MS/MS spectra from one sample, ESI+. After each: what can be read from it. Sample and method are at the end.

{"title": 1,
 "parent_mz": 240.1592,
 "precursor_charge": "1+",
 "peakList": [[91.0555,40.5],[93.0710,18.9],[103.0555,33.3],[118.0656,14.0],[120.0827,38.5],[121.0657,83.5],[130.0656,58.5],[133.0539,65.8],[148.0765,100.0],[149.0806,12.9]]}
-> Salbutamol, C13H21NO3, [M+H]+, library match (level 2). SMILES CC(C)(C)NCC(O)c1ccc(O)c(CO)c1. Retention 0.6 min.
Peak formulas, by exact mass: 91.0555: C7H7+ benzyl/tropylium; 93.0710: C7H9+; 103.0555: C8H7+; 118.0656: C8H8N+; 121.0657: C8H9O+; 130.0656: C9H8N+

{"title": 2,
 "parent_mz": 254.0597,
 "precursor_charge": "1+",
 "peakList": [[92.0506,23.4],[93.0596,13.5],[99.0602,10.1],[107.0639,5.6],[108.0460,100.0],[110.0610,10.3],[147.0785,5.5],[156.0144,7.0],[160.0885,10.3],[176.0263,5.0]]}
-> C10H12N3O3S+; most likely C10H11N3O3S as [M+H]+. No structure assigned. Class: Benzene and substituted derivatives. Confidence 0.98. Retention 3.8 min.
Peak formulas, by exact mass: 92.0506: C6H6N+; 108.0460: C6H6NO+; 110.0610: C6H8NO+; 160.0885: C9H10N3+ (loss of CH2O3S)

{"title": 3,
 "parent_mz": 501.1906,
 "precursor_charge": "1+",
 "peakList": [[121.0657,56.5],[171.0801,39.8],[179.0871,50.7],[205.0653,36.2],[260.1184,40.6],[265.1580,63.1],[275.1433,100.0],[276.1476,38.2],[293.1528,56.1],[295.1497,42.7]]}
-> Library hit: Fluticasone propionate; C25H31F3O5S; [M+H]+; CCC(=O)OC1(C(=O)SCF)C(C)CC2C3CC(F)C4=CC(=O)C=CC4(C)C3(F)C(O)CC21C. Retention 6.5 min.
Peak formulas, by exact mass: 121.0657: C8H9O+; 205.0653: C15H9O+; 275.1433: C20H19O+; 293.1528: C18H20F3+

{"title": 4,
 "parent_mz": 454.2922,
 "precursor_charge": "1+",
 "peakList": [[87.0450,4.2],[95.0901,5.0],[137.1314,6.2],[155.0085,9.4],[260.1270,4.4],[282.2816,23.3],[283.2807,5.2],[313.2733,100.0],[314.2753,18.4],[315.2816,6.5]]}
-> lysophosphatidylethanolamine; LPE 16:0; C21H44NO7P; [M+H]+. Retention 6.6 min.
Peak formulas, by exact mass: 87.0450: C4H7O2+; 260.1270: C8H23NO6P+; 282.2816: C18H36NO+

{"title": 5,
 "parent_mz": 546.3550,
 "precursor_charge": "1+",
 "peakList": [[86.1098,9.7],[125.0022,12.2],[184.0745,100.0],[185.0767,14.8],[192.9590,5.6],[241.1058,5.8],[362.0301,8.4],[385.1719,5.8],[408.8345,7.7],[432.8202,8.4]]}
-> [M+H]+ of LPC 20:3, C28H52NO7P (rule-based lipid annotation). Retention 6.6 min.

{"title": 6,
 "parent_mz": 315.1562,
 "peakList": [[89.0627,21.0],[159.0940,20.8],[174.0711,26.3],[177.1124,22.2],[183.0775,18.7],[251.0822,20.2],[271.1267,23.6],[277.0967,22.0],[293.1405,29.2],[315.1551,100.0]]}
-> No confident match or formula. Retention 3.4 min.

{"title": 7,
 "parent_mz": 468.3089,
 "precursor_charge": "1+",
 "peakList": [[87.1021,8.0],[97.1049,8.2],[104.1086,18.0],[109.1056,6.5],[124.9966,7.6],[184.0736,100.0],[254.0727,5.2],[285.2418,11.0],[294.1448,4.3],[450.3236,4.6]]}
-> Fragments are those of a lysophosphatidylcholine. Mass fits LPC 14:0, C22H46NO7P, as [M+H]+. Retention 6.1 min.
Peak formulas, by exact mass: 104.1086: C5H14NO+

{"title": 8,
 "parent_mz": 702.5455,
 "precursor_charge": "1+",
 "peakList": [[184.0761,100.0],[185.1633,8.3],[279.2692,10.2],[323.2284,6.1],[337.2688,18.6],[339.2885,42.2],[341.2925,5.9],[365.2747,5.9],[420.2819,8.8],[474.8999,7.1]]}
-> Best ion formula, uncertain: C39H77NO7P+. Confidence 0.58. Retention 6.2 min.
Peak formulas, by exact mass: 279.2692: C19H35O+

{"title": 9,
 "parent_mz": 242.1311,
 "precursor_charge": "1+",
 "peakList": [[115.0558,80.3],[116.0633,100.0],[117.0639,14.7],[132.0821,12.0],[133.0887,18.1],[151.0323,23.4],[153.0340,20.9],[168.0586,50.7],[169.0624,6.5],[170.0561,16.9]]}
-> threo-Dihydrobupropion, CC(NC(C)(C)C)C(O)c1cccc(Cl)c1; C13H20ClNO, [M+H]+. No standard was run. Confidence 0.96. Retention 3.9 min.
Ranked candidates for C13H20ClNO [M+H]+: threo-Dihydrobupropion, CC(NC(C)(C)C)C(O)c1cccc(Cl)c1, p=96%; other, p=4%
Peak formulas, by exact mass: 115.0558: C9H7+; 116.0633: C9H8+•; 132.0821: C9H10N+; 153.0340: C8H8ClN+•; 168.0586: C9H11ClN+ (loss of C4H10O)

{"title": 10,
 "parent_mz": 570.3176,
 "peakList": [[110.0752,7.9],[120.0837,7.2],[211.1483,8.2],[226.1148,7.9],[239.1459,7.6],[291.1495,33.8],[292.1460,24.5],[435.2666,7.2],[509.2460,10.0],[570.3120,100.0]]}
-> No annotation. Retention 2.9 min.

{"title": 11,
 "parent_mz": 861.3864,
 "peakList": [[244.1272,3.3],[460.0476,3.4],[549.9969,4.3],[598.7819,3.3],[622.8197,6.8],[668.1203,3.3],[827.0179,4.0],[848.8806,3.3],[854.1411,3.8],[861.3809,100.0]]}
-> No confident match or formula. Retention 3.8 min.

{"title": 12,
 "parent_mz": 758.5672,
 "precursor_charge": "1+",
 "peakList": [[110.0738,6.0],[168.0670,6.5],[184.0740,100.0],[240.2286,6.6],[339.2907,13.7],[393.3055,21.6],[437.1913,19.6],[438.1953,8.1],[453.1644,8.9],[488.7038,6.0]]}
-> phosphatidylcholine; PC 34:2; C42H80NO8P; [M+H]+. Retention 6.1 min.
Peak formulas, by exact mass: 168.0670: C8H10NO3+; 339.2907: C21H39O3+; 393.3055: C27H39NO+•

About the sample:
Species: Homo sapiens
Mass spectrometer: maXis
Extract: ethyl acetate and methanol
Material: sputum
Clinical group: cystic fibrosis
Method: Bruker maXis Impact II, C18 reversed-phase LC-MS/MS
Data set: Longitudinal CF Sputum Samples
Repository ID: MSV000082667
